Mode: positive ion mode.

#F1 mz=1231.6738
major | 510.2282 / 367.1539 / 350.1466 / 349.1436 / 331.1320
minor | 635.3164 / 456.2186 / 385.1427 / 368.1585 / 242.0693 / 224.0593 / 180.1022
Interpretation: No annotation. It comes off at 4.5 min.

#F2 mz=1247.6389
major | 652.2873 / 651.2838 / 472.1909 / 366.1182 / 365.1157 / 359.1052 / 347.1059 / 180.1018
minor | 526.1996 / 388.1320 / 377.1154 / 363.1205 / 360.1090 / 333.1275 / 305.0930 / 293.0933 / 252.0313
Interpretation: Not annotated. It comes off at 4.5 min.

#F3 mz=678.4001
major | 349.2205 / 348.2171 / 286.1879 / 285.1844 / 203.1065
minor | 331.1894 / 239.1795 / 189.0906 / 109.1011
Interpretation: Ion C40H56NO8+, likely [2M+NH4]+ of C20H26O4; structure open. Likely class: Prenol lipids. This ion alone may not settle the call. It comes off at 4.6 min.
Peak formulas, by exact mass: m/z 109.1011 C8H13+ | m/z 203.1065 C13H15O2+ | m/z 285.1844 C19H25O2+ | m/z 348.2171 C20H30NO4+

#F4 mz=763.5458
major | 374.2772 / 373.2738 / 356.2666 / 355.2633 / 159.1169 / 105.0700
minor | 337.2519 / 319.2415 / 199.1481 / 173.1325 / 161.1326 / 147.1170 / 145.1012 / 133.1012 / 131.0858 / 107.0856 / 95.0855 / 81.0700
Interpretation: Formula C48H74O7 ([M+H]+), rings plus double bonds: 12. No structure assigned. It comes off at 4.6 min.
Peak formulas, by exact mass: m/z 81.0700 C6H9+ | m/z 95.0855 C7H11+ | m/z 105.0700 C8H9+ | m/z 131.0858 C10H11+ | m/z 133.1012 C10H13+ | m/z 145.1012 C11H13+ | m/z 147.1170 C11H15+ | m/z 159.1169 C12H15+ | m/z 161.1326 C12H17+ | m/z 173.1325 C13H17+ | m/z 199.1481 C15H19+ | m/z 319.2415 C24H31+ | m/z 337.2519 C24H33O+ | m/z 355.2633 C24H35O2+ | m/z 373.2738 C24H37O3+

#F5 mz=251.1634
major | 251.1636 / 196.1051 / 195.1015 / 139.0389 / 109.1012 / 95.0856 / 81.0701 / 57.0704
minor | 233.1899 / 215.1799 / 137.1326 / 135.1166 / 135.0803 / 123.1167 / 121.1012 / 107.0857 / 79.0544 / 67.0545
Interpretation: Ion C15H23O3+, likely [M+H]+ of C15H22O3; structure open. It comes off at 4.9 min.
Peak formulas, by exact mass: m/z 57.0704 C4H9+ | m/z 67.0545 C5H7+ | m/z 79.0544 C6H7+ | m/z 81.0701 C6H9+ | m/z 95.0856 C7H11+ | m/z 107.0857 C8H11+ | m/z 109.1012 C8H13+ | m/z 123.1167 C9H15+ | m/z 135.0803 C9H11O+ | m/z 135.1166 C10H15+ | m/z 137.1326 C10H17+ | m/z 139.0389 C7H7O3+ | m/z 195.1015 C11H15O3+ (loss of C4H8) | m/z 251.1636 C15H23O3+ (precursor)
Ranked candidates for C15H22O3 [M+H]+: 3,5-Di-Tert-Butyl-4-Hydroxybenzoic Acid, CC(C)(C)c1cc(C(=O)O)cc(C(C)(C)C)c1O, p=0.15 | not listed, p=0.85

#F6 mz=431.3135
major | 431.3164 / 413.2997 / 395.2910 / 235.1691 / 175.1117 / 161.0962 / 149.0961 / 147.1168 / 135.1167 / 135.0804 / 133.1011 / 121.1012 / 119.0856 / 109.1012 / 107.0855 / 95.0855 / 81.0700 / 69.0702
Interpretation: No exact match. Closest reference: Ergosterol peroxide, CC(C)C(C)C=CC(C)C1CCC2C1(C)CCC1C23C=CC2(CC(O)CCC12C)OO3 ([M+H]+ 429.3363), shifted by +1.9793 (+O -CH2). 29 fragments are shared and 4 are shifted. Ion C27H43O4+, neutral C27H42O4. The formula is firmer than the structure. It comes off at 4.9 min.
Peak formulas, by exact mass: m/z 69.0702 C5H9+ | m/z 81.0700 C6H9+ | m/z 95.0855 C7H11+ | m/z 107.0855 C8H11+ | m/z 109.1012 C8H13+ | m/z 119.0856 C9H11+ | m/z 133.1011 C10H13+ | m/z 135.0804 C9H11O+ | m/z 135.1167 C10H15+ | m/z 147.1168 C11H15+ | m/z 149.0961 C10H13O+ | m/z 161.0962 C11H13O+ | m/z 175.1117 C12H15O+ | m/z 431.3164 C27H43O4+ (precursor)

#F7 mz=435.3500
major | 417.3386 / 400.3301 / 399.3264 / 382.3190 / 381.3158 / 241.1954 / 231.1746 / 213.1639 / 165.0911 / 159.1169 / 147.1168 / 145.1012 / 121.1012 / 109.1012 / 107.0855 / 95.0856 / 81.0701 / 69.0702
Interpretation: The ion is C27H47O4+. Likely class: Steroids and steroid derivatives. It comes off at 4.9 min.
Peak formulas, by exact mass: m/z 69.0702 C5H9+ | m/z 81.0701 C6H9+ | m/z 95.0856 C7H11+ | m/z 107.0855 C8H11+ | m/z 109.1012 C8H13+ | m/z 145.1012 C11H13+ | m/z 147.1168 C11H15+ | m/z 159.1169 C12H15+ | m/z 165.0911 C10H13O2+ | m/z 213.1639 C16H21+ | m/z 231.1746 C16H23O+ | m/z 381.3158 C27H41O+ (loss of 3 H2O) | m/z 399.3264 C27H43O2+ (loss of 2 H2O) | m/z 417.3386 C27H45O3+ (loss of H2O)

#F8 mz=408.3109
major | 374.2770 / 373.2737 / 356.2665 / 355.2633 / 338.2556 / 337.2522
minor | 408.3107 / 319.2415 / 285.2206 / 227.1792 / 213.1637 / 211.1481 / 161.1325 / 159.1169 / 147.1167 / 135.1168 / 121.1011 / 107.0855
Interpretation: The ion is C24H42NO4+. Likely class: Steroids and steroid derivatives. It comes off at 5.0 min.
Peak formulas, by exact mass: m/z 159.1169 C12H15+ | m/z 213.1637 C16H21+ | m/z 319.2415 C24H31+ (loss of H11NO4) | m/z 337.2522 C24H33O+ (loss of H9NO3) | m/z 355.2633 C24H35O2+ (loss of 2 H2O + NH3) | m/z 373.2737 C24H37O3+ (loss of H2O + NH3) | m/z 408.3107 C24H42NO4+ (precursor)

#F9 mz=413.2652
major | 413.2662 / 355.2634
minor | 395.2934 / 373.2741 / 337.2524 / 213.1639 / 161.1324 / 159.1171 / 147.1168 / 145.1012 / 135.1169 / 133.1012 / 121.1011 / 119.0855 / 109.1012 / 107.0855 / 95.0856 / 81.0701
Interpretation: The ion is C24H38NaO4+. Likely class: Steroids and steroid derivatives. It comes off at 5.0 min.
Peak formulas, by exact mass: m/z 81.0701 C6H9+ | m/z 95.0856 C7H11+ | m/z 107.0855 C8H11+ | m/z 109.1012 C8H13+ | m/z 119.0855 C9H11+ | m/z 133.1012 C10H13+ | m/z 135.1169 C10H15+ | m/z 145.1012 C11H13+ | m/z 147.1168 C11H15+ | m/z 159.1171 C12H15+ | m/z 161.1324 C12H17+ | m/z 213.1639 C16H21+ | m/z 355.2634 C24H35O2+ (loss of H3NaO2) | m/z 373.2741 C24H37O3+ (loss of HNaO) | m/z 413.2662 C24H38NaO4+ (precursor)

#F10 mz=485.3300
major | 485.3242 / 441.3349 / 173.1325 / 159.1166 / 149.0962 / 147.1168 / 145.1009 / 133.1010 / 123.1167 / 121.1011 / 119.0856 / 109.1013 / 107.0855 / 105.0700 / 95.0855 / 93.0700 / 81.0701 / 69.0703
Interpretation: The ion is C30H45O5+. Likely class: Prenol lipids. It comes off at 5.0 min.
Peak formulas, by exact mass: m/z 69.0703 C5H9+ | m/z 81.0701 C6H9+ | m/z 93.0700 C7H9+ | m/z 95.0855 C7H11+ | m/z 105.0700 C8H9+ | m/z 107.0855 C8H11+ | m/z 109.1013 C8H13+ | m/z 119.0856 C9H11+ | m/z 123.1167 C9H15+ | m/z 133.1010 C10H13+ | m/z 145.1009 C11H13+ | m/z 147.1168 C11H15+ | m/z 149.0962 C10H13O+ | m/z 159.1166 C12H15+ | m/z 173.1325 C13H17+ | m/z 441.3349 C29H45O3+ (loss of CO2) | m/z 485.3242 C30H45O5+ (precursor)

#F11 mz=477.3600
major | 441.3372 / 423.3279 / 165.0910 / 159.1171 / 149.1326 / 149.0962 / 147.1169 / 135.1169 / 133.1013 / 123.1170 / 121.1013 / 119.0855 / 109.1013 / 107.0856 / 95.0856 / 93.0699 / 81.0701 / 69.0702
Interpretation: Ion C29H49O5+; neutral C29H48O5, RDBE 6; structure open. It comes off at 5.1 min.
Peak formulas, by exact mass: m/z 69.0702 C5H9+ | m/z 81.0701 C6H9+ | m/z 93.0699 C7H9+ | m/z 95.0856 C7H11+ | m/z 107.0856 C8H11+ | m/z 109.1013 C8H13+ | m/z 119.0855 C9H11+ | m/z 123.1170 C9H15+ | m/z 133.1013 C10H13+ | m/z 135.1169 C10H15+ | m/z 147.1169 C11H15+ | m/z 149.0962 C10H13O+ | m/z 149.1326 C11H17+ | m/z 159.1171 C12H15+ | m/z 165.0910 C10H13O2+ | m/z 423.3279 C29H43O2+ (loss of 3 H2O) | m/z 441.3372 C29H45O3+ (loss of 2 H2O)

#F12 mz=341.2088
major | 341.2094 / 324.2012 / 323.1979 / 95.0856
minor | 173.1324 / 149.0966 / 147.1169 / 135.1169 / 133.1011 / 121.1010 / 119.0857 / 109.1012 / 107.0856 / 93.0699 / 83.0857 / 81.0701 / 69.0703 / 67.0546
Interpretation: Level 3: related to the [M+Na]+ ion of 6-acetyloxy-7-ethenyl-1,4a,7-trimethyl-3,4,4b,5,6,8,10,10a-octahydro-2H-phenanthrene-1-carboxylic acid, C=CC1(C)CC2=CCC3C(C)(C(=O)O)CCCC3(C)C2CC1OC(C)=O, with -C2H2O (-42.0106 Da). 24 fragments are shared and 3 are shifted. So [M+Na]+ of C20H30O3. The formula is firmer than the structure. It comes off at 5.2 min.
Peak formulas, by exact mass: m/z 81.0701 C6H9+ | m/z 93.0699 C7H9+ | m/z 95.0856 C7H11+ | m/z 107.0856 C8H11+ | m/z 109.1012 C8H13+ | m/z 119.0857 C9H11+ | m/z 133.1011 C10H13+ | m/z 135.1169 C10H15+ | m/z 147.1169 C11H15+ | m/z 173.1324 C13H17+ | m/z 323.1979 C20H28NaO2+ (loss of H2O) | m/z 341.2094 C20H30NaO3+ (precursor)

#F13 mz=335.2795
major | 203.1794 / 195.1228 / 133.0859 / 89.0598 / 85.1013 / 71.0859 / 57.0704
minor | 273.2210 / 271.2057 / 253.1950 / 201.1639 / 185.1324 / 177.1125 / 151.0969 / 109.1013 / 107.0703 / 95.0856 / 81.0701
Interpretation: Ion C18H39O5+, likely [M+H]+ of C18H38O5; structure open. Likely class: Organooxygen compounds. It comes off at 5.2 min.
Peak formulas, by exact mass: m/z 57.0704 C4H9+ | m/z 71.0859 C5H11+ | m/z 81.0701 C6H9+ | m/z 85.1013 C6H13+ | m/z 95.0856 C7H11+ | m/z 107.0703 C4H11O3+ | m/z 109.1013 C8H13+ | m/z 151.0969 C6H15O4+ | m/z 195.1228 C8H19O5+ | m/z 203.1794 C15H23+
Ranked candidates for C18H38O5 [M+H]+: 2-[2-[2-(2-decoxyethoxy)ethoxy]ethoxy]ethanol, CCCCCCCCCCOCCOCCOCCOCCO, p=0.49 | not listed, p=0.51

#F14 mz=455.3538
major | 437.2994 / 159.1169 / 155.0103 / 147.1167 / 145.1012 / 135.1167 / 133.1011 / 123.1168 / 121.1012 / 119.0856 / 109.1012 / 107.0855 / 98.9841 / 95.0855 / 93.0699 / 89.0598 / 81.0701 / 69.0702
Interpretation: The ion is C30H47O3+. It comes off at 5.3 min.
Peak formulas, by exact mass: m/z 69.0702 C5H9+ | m/z 81.0701 C6H9+ | m/z 93.0699 C7H9+ | m/z 95.0855 C7H11+ | m/z 107.0855 C8H11+ | m/z 109.1012 C8H13+ | m/z 119.0856 C9H11+ | m/z 123.1168 C9H15+ | m/z 133.1011 C10H13+ | m/z 135.1167 C10H15+ | m/z 145.1012 C11H13+ | m/z 147.1167 C11H15+ | m/z 159.1169 C12H15+

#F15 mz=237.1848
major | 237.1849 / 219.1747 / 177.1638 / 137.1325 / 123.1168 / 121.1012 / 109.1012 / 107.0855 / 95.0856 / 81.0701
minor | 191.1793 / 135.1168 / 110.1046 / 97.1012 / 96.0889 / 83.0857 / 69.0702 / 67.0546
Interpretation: The ion is C15H25O2+. It comes off at 5.3 min.
Peak formulas, by exact mass: m/z 67.0546 C5H7+ | m/z 69.0702 C5H9+ | m/z 81.0701 C6H9+ | m/z 83.0857 C6H11+ | m/z 95.0856 C7H11+ | m/z 97.1012 C7H13+ | m/z 107.0855 C8H11+ | m/z 109.1012 C8H13+ | m/z 123.1168 C9H15+ | m/z 135.1168 C10H15+ | m/z 137.1325 C10H17+ | m/z 177.1638 C13H21+ (loss of C2H4O2) | m/z 191.1793 C14H23+ (loss of CH2O2) | m/z 219.1747 C15H23O+ (loss of H2O) | m/z 237.1849 C15H25O2+ (precursor)

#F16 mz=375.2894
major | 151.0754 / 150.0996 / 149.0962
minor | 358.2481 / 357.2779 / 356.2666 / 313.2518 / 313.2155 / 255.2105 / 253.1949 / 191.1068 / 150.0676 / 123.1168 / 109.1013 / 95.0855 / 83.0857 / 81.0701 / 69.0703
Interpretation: Ion formula probably C24H39O3+. It comes off at 5.3 min.
Peak formulas, by exact mass: m/z 95.0855 C7H11+ | m/z 109.1013 C8H13+ | m/z 149.0962 C10H13O+ | m/z 151.0754 C9H11O2+ | m/z 191.1068 C12H15O2+ | m/z 255.2105 C19H27+

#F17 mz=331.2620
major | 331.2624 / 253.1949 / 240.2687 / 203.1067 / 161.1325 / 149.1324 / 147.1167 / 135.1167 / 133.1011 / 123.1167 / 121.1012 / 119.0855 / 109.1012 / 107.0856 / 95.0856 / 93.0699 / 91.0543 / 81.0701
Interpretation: The ion is C22H35O2+. It comes off at 5.3 min.
Peak formulas, by exact mass: m/z 81.0701 C6H9+ | m/z 91.0543 C7H7+ | m/z 93.0699 C7H9+ | m/z 95.0856 C7H11+ | m/z 107.0856 C8H11+ | m/z 109.1012 C8H13+ | m/z 119.0855 C9H11+ | m/z 123.1167 C9H15+ | m/z 133.1011 C10H13+ | m/z 135.1167 C10H15+ | m/z 147.1167 C11H15+ | m/z 149.1324 C11H17+ | m/z 161.1325 C12H17+ | m/z 203.1067 C13H15O2+ | m/z 253.1949 C19H25+ (loss of C3H10O2) | m/z 331.2624 C22H35O2+ (precursor)

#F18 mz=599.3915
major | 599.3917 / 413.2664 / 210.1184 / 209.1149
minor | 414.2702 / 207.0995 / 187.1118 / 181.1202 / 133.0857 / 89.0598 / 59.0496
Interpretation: Ion C34H56NaO7+, likely [M+Na]+ of C34H56O7; structure open. Likely class: Steroids and steroid derivatives. It comes off at 5.4 min.
Peak formulas, by exact mass: m/z 209.1149 C10H18NaO3+ | m/z 599.3917 C34H56NaO7+ (precursor)

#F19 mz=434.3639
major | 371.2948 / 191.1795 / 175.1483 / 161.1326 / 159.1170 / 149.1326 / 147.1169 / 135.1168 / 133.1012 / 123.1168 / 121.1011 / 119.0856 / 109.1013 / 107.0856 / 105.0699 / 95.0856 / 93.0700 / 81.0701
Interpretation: The ion is C27H48NO3+. It comes off at 5.5 min.
Peak formulas, by exact mass: m/z 81.0701 C6H9+ | m/z 93.0700 C7H9+ | m/z 95.0856 C7H11+ | m/z 105.0699 C8H9+ | m/z 107.0856 C8H11+ | m/z 109.1013 C8H13+ | m/z 119.0856 C9H11+ | m/z 123.1168 C9H15+ | m/z 133.1012 C10H13+ | m/z 135.1168 C10H15+ | m/z 147.1169 C11H15+ | m/z 149.1326 C11H17+ | m/z 159.1170 C12H15+ | m/z 161.1326 C12H17+ | m/z 175.1483 C13H19+ | m/z 191.1795 C14H23+ | m/z 371.2948 C25H39O2+ (loss of C2H9NO)

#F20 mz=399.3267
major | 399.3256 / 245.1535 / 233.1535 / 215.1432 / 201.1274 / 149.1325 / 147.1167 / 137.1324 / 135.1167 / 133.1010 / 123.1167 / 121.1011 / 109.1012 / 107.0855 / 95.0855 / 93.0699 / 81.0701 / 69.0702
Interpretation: Level 3: related to the [M+H-H2O]+ ion of 24(S)-hydroxycholesterol, CC(C)C(O)CCC(C)C1CCC2C3CC=C4CC(O)CCC4(C)C3CCC12C, with +O -H2 (+13.9793 Da). (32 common, 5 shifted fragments) That gives C27H43O2+. Most simply CH2 oxidized to a carbonyl, position undetermined. The scaffold is a hypothesis. It comes off at 5.6 min.
Peak formulas, by exact mass: m/z 69.0702 C5H9+ | m/z 81.0701 C6H9+ | m/z 93.0699 C7H9+ | m/z 95.0855 C7H11+ | m/z 107.0855 C8H11+ | m/z 109.1012 C8H13+ | m/z 123.1167 C9H15+ | m/z 133.1010 C10H13+ | m/z 135.1167 C10H15+ | m/z 137.1324 C10H17+ | m/z 147.1167 C11H15+ | m/z 149.1325 C11H17+ | m/z 201.1274 C14H17O+ | m/z 215.1432 C15H19O+ | m/z 399.3256 C27H43O2+ (precursor)

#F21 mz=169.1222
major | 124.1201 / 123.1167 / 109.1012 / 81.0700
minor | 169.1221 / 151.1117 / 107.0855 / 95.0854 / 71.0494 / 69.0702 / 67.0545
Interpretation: The ion is C10H17O2+. It comes off at 5.7 min.
Peak formulas, by exact mass: m/z 69.0702 C5H9+ | m/z 81.0700 C6H9+ (loss of C4H8O2) | m/z 109.1012 C8H13+ (loss of C2H4O2) | m/z 123.1167 C9H15+ (loss of CH2O2) | m/z 151.1117 C10H15O+ (loss of H2O) | m/z 169.1221 C10H17O2+ (precursor)

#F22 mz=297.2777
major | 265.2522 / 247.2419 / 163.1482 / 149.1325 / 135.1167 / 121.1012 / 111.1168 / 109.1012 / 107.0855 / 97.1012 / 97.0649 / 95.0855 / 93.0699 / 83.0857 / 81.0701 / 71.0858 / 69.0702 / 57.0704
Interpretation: The ion is C19H37O2+. Likely class: Fatty Acyls. It comes off at 5.7 min.
Peak formulas, by exact mass: m/z 57.0704 C4H9+ | m/z 69.0702 C5H9+ | m/z 71.0858 C5H11+ | m/z 81.0701 C6H9+ | m/z 83.0857 C6H11+ | m/z 93.0699 C7H9+ | m/z 95.0855 C7H11+ | m/z 97.0649 C6H9O+ | m/z 97.1012 C7H13+ | m/z 107.0855 C8H11+ | m/z 109.1012 C8H13+ | m/z 111.1168 C8H15+ | m/z 135.1167 C10H15+ | m/z 149.1325 C11H17+ | m/z 163.1482 C12H19+ | m/z 247.2419 C18H31+ (loss of CH6O2) | m/z 265.2522 C18H33O+ (loss of CH4O)

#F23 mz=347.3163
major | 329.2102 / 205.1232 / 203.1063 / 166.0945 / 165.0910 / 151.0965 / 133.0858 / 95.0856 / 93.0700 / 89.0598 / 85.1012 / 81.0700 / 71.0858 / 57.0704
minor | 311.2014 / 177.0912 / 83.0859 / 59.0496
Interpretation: Ion C20H43O4+, likely [M+H]+ of C20H42O4; structure open. Likely class: Organooxygen compounds. It comes off at 5.7 min.
Peak formulas, by exact mass: m/z 57.0704 C4H9+ | m/z 59.0496 C3H7O+ | m/z 71.0858 C5H11+ | m/z 81.0700 C6H9+ | m/z 83.0859 C6H11+ | m/z 85.1012 C6H13+ | m/z 93.0700 C7H9+ | m/z 95.0856 C7H11+ | m/z 151.0965 C6H15O4+
Ranked candidates for C20H42O4 [M+H]+: 2-[2-(2-tetradecoxyethoxy)ethoxy]ethanol, CCCCCCCCCCCCCCOCCOCCOCCO, p=0.52 | not listed, p=0.48

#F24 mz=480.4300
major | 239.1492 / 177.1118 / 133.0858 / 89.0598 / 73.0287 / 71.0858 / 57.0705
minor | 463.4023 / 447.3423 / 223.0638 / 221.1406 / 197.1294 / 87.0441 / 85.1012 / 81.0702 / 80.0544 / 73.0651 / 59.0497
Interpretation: Ion C26H58NO6+, likely [M+NH4]+ of C26H54O6; structure open. Likely class: Organooxygen compounds. It comes off at 5.9 min.
Peak formulas, by exact mass: m/z 57.0705 C4H9+ | m/z 59.0497 C3H7O+ | m/z 71.0858 C5H11+ | m/z 73.0287 C3H5O2+ | m/z 73.0651 C4H9O+ | m/z 81.0702 C6H9+ | m/z 85.1012 C6H13+ | m/z 87.0441 C4H7O2+ | m/z 239.1492 C10H23O6+ | m/z 463.4023 C26H55O6+ (loss of NH3)
Ranked candidates for C26H54O6 [M+NH4]+: 2-[2-[2-[2-(2-hexadecoxyethoxy)ethoxy]ethoxy]ethoxy]ethanol, CCCCCCCCCCCCCCCCOCCOCCOCCOCCOCCO, p=0.48 | not listed, p=0.52

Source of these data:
Organism or sample type: Rattus norvegicus
Instrument: Q Exactive
Material: feces
Data set: ONR RatStudy
Accession: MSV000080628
